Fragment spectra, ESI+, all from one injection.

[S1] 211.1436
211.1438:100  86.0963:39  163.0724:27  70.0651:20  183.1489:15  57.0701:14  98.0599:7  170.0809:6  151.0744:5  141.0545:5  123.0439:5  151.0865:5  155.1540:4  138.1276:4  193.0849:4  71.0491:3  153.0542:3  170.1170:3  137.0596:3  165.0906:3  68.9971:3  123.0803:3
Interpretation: Ion C11H19N2O2+, likely [M+H]+ of C11H18N2O2; structure open. Estimated probability 0.92. Retention 2.4 min.
Peak assignments: 57.0701: C4H9+; 68.9971: C3HO2+; 70.0651: C4H8N+; 71.0491: C4H7O+; 86.0963: C5H12N+; 98.0599: C5H8NO+; 123.0439: C7H7O2+ loss of C4H12N2; 123.0803: C8H11O+ loss of C3H8N2O; 137.0596: C8H9O2+ loss of C3H10N2; 138.1276: C9H16N+ loss of C2H3NO2; 151.0744: C9H11O2+ loss of C2H8N2; 151.0865: C8H11N2O+ loss of C3H8O; 155.1540: C9H19N2+ loss of C2O2; 165.0906: C10H13O2+ loss of CH6N2; 170.1170: C9H16NO2+ loss of C2H3N; 183.1489: C10H19N2O+ loss of CO; 211.1438: C11H19N2O2+ (precursor)

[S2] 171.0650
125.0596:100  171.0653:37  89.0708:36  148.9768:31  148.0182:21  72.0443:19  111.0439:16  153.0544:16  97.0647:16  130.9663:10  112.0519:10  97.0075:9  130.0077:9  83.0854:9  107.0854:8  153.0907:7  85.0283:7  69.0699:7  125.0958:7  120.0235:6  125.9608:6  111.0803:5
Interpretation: Ion C8H11O4+, likely [M+H]+ of C8H10O4; structure open. Estimated probability 0.99. Retention 2.4 min.
Structure candidates for C8H10O4 [M+H]+, most likely first: Penicillic acid, C=C(C)C(=O)C(=CC(=O)O)OC (15%); 5-hydroxy-4-methoxy-5-prop-1-en-2-ylfuran-2-one, C=C(C)C1(O)OC(=O)C=C1OC (6%); something else (79%)
Peak assignments: 69.0699: C5H9+; 83.0854: C6H11+ loss of C2O4; 85.0283: C4H5O2+ loss of C4H6O2; 97.0647: C6H9O+ loss of C2H2O3; 111.0439: C6H7O2+ loss of C2H4O2; 125.0596: C7H9O2+ loss of CH2O2; 153.0544: C8H9O3+ loss of H2O; 171.0653: C8H11O4+ (precursor)

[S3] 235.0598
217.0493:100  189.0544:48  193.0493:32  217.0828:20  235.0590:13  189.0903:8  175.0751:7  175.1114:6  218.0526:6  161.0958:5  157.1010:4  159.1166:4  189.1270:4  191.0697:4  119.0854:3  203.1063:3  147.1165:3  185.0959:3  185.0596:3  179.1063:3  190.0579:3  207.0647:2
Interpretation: Ion C12H11O5+, likely [M+H]+ of C12H10O5; structure open. Estimated probability 0.91. Retention 2.4 min.
Structure candidates for C12H10O5 [M+H]+, most likely first: Cc1cc(=O)c2c(CC(=O)O)cc(O)cc2o1 (12%); Anhydrobrazilic Acid, COc1ccc2c(=O)c(CC(=O)O)coc2c1 (8%); 6-acetyl-5,7-dihydroxy-2-methylchromen-4-one, CC(=O)c1c(O)cc2oc(C)cc(=O)c2c1O (4%); something else (76%)
Peak assignments: 189.0544: C11H9O3+ loss of CH2O2; 193.0493: C10H9O4+ loss of C2H2O; 217.0493: C12H9O4+ loss of H2O; 235.0590: C12H11O5+ (precursor)

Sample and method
Organism: Alternaria
MS platform: Q Exactive
Study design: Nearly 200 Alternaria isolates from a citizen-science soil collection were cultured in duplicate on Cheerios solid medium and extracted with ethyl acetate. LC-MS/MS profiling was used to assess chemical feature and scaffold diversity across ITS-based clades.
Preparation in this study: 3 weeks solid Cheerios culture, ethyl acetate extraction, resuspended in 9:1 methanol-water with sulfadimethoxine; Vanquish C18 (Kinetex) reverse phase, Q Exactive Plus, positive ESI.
Extract: ethyl acetate
Material: fungal culture extract
Time: 3 weeks
Method: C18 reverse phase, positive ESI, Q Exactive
Project: Chemical and Genetic Fungal Diversity
Accession: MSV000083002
